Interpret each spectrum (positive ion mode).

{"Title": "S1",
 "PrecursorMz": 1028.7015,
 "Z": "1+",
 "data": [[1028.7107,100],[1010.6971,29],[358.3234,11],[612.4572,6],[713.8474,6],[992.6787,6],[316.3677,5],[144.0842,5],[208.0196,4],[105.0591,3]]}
No confident match or formula. Retention time: 8.4 min.

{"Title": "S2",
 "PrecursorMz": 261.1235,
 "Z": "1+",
 "data": [[120.0808,100,"C8H10N+"],[136.0757,33,"C8H10NO+"],[70.0649,30,"C4H8N+"],[86.0599,29,"C4H8NO+"],[114.0549,16,"C5H8NO2+"],[68.0492,15,"C4H6N+"],[107.0492,14,"C7H7O+"],[98.0598,10,"C5H8NO+"],[261.1258,8,"precursor"],[155.0810,5,"C7H11N2O2+"],[215.1184,5,"C13H15N2O+ (CH2O2 lost)"]]}
Ion formula C14H17N2O3+; adduct and structure open. Estimated probability 1.00. Retention time: 8.4 min.

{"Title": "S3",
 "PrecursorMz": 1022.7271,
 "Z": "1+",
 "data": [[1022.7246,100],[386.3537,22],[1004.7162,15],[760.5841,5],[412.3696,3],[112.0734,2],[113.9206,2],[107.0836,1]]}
Not annotated. Retention time: 8.5 min.

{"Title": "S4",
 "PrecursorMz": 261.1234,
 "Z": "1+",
 "data": [[120.0807,100,"C8H10N+"],[70.0649,41,"C4H8N+"],[86.0597,35,"C4H8NO+"],[136.0757,34,"C8H10NO+"],[68.0492,25,"C4H6N+"],[114.0549,20,"C5H8NO2+"],[107.0489,18,"C7H7O+"],[98.0599,8,"C5H8NO+"],[261.1259,7,"precursor"],[91.0536,6,"C7H7+"],[149.0230,5,"C8H5O3+"],[119.0496,5,"C8H7O+"],[170.0679,4]]}
Ion formula C14H17N2O3+; adduct and structure open. Class: Carboxylic acids and derivatives. Estimated probability 1.00. Retention time: 8.5 min.

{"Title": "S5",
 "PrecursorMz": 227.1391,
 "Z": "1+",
 "data": [[86.0962,100,"C5H12N+"],[86.0598,75,"C4H8NO+"],[68.0492,42,"C4H6N+"],[114.0549,26,"C5H8NO2+"],[227.1391,19,"precursor"],[70.0648,15,"C4H8N+"],[153.1387,13,"C9H17N2+ (C2H2O3 lost)"],[93.0697,8,"C7H9+"],[72.0441,7,"C3H6NO+"],[55.0541,7],[114.0912,7,"C6H12NO+"],[136.1125,7,"C9H14N+ (C2H5NO3 lost)"],[121.0650,6],[100.1120,6],[91.0545,5],[80.0492,5,"C5H6N+"],[69.0693,5,"C5H9+"],[90.9763,4]]}
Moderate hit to cyclo(L-Leu-L-4-Hyp), CC(C)CC1NC(=O)C2CC(O)CN2C1=O; C11H18N2O3 as [M+H]+. The formula is firmer than the structure. Compound class: Carboxylic acids and derivatives. Retention time: 8.6 min.

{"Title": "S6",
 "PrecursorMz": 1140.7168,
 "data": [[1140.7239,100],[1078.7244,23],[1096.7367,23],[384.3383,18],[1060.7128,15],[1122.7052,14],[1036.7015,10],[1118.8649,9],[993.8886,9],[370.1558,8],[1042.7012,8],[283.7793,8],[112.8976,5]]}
Unassigned. Retention time: 8.6 min.

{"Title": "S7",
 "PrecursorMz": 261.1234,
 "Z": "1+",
 "data": [[120.0806,100,"C8H10N+"],[70.0649,42,"C4H8N+"],[86.0598,35,"C4H8NO+"],[136.0758,35,"C8H10NO+"],[68.0492,17,"C4H6N+"],[114.0549,16,"C5H8NO2+"],[107.0488,15,"C7H7O+"],[261.1267,13],[98.0598,12,"C5H8NO+"],[91.0543,8,"C7H7+"],[155.0813,6,"C7H11N2O2+"],[206.1315,5]]}
Ion formula C14H17N2O3+; adduct and structure open. Class: Carboxylic acids and derivatives. Estimated probability 1.00. Retention time: 8.7 min.

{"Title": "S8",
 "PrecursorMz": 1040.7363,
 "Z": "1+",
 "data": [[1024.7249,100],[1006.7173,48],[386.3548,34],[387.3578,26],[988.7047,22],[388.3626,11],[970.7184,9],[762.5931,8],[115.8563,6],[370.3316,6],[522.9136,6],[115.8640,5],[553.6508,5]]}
Unknown. Retention time: 8.7 min.

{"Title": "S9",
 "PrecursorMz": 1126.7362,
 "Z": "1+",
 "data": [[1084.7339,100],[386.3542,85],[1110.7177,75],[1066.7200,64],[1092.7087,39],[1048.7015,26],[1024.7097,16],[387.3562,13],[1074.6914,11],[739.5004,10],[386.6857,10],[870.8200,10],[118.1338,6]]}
No annotation. Retention time: 8.7 min.

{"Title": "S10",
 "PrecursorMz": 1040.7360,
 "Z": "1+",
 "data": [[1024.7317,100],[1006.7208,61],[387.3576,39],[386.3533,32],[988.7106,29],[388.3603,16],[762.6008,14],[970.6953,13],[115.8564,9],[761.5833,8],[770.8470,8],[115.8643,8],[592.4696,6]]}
No annotation. Retention time: 8.7 min.

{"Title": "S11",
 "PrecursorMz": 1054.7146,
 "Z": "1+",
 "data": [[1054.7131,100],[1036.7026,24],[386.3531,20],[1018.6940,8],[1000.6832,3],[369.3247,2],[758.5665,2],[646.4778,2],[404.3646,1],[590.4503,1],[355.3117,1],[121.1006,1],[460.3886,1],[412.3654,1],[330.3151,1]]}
Unassigned. Retention time: 8.7 min.

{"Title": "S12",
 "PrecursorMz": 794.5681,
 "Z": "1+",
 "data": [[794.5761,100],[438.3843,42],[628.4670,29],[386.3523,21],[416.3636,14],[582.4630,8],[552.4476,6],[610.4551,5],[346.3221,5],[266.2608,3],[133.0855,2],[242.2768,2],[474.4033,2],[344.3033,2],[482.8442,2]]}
Unassigned. Retention time: 8.8 min.

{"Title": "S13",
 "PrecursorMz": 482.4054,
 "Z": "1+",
 "data": [[89.0594,100],[283.1762,62],[133.0859,53],[177.1124,12],[109.1011,6,"C8H13+"],[417.7776,5],[218.1299,5],[283.8425,5]]}
Ion C25H56NO7+, likely [M+NH4]+ of C25H52O7; structure open. Estimated probability 0.93. Retention time: 8.9 min.
Chance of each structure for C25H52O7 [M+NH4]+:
- CCCCCCCCCCCCCOCCOCCOCCOCCOCCOCCO, p=0.28
- CCCCCCCCCCCC(C)OCCOCCOCCOCCOCCOCCO (in silico), p=0.06
- not listed, p=0.66

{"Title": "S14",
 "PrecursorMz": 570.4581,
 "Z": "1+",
 "data": [[89.0595,100,"C4H9O2+"],[133.0859,67],[371.2280,46,"C16H35O9+"],[177.1127,13,"C8H17O4+"],[283.1773,7],[87.0440,7,"C4H7O2+"],[327.2005,6,"C14H31O8+"],[271.8416,5]]}
Ion C29H64NO9+, likely [M+NH4]+ of C29H60O9; structure open. Class: Organooxygen compounds. Estimated probability 0.96. Retention time: 8.9 min.
Chance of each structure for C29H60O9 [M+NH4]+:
- CCCCCCCCCCCC(C)OCCOCCOCCOCCOCCOCCOCCOCCO, p=0.26
- CCCCCCCCCCCCCOCCOCCOCCOCCOCCOCCOCCOCCO, p=0.14
- CCCCCCCCCCC(CC)OCCOCCOCCOCCOCCOCCOCCOCCO (in silico), p=0.04
- CCCCCCC(CCCCCC)OCCOCCOCCOCCOCCOCCOCCOCCO (in silico), p=0.03
- not listed, p=0.53

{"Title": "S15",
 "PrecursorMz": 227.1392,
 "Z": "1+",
 "data": [[86.0962,100,"C5H12N+"],[86.0598,64,"C4H8NO+"],[68.0493,41,"C4H6N+"],[114.0548,24,"C5H8NO2+"],[70.0649,17,"C4H8N+"],[227.1398,13,"precursor"],[114.0911,9,"C6H12NO+"],[136.1120,8,"C9H14N+ (C2H5NO3 lost)"],[80.0495,7,"C5H6N+"],[69.0693,7,"C5H9+"],[55.0543,6],[72.0441,6,"C3H6NO+"],[153.1377,6,"C9H17N2+ (C2H2O3 lost)"],[121.0647,5],[100.1118,5],[181.1346,5],[93.0696,5,"C7H9+"],[188.9921,5],[211.9250,4],[188.9718,4]]}
Level 3: C11H18N2O3 | [M+H]+ | cyclo(L-Leu-L-4-Hyp) or isomer | CC(C)CC1NC(=O)C2CC(O)CN2C1=O. Class: Organic acids and derivatives / Carboxylic acids and derivatives. Retention time: 8.9 min.

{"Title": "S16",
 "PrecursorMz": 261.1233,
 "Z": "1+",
 "data": [[120.0806,100,"C8H10N+"],[70.0648,45,"C4H8N+"],[86.0598,40,"C4H8NO+"],[136.0758,26,"C8H10NO+"],[68.0492,18,"C4H6N+"],[107.0490,18,"C7H7O+"],[98.0597,16,"C5H8NO+"],[114.0547,15,"C5H8NO2+"],[155.0818,5,"C7H11N2O2+"],[196.8804,5]]}
Ion C14H17N2O3+, likely [M+H]+ of C14H16N2O3; structure open. Class: Carboxylic acids and derivatives. Estimated probability 0.94. Retention time: 8.9 min.
Chance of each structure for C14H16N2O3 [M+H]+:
- cyclo(Phe-4-Hyp), O=C1C(Cc2ccccc2)N=C(O)C2CC(O)CN12, p=0.30
- cyclo(tyrosyl-prolyl), O=C1NC(Cc2ccc(O)cc2)C(=O)N2CCCC12, p=0.27
- cyclo(-L-Phe-D-6-Hyp), O=C1C(Cc2ccccc2)N=C(O)C2(O)CCCN12, p=0.09
- O=C1NC(Cc2ccccc2)C(=O)N2CCC(O)C12, p=0.03
- not listed, p=0.31

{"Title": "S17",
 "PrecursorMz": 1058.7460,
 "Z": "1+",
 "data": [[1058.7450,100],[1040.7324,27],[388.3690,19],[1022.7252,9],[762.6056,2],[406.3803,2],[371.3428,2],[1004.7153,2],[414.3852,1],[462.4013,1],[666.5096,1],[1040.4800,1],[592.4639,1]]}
Unknown. Retention time: 8.9 min.

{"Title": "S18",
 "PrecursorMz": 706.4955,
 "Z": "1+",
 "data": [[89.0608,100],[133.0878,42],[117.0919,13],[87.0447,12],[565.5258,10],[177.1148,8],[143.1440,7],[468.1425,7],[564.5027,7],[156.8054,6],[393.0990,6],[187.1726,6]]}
Unassigned. Retention time: 8.9 min.

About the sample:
Source: Amycolatopsis japonicum
Instrument: Orbitrap ID-X
Preparation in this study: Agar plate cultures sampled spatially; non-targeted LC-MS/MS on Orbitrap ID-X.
Setting: agar plate
Project: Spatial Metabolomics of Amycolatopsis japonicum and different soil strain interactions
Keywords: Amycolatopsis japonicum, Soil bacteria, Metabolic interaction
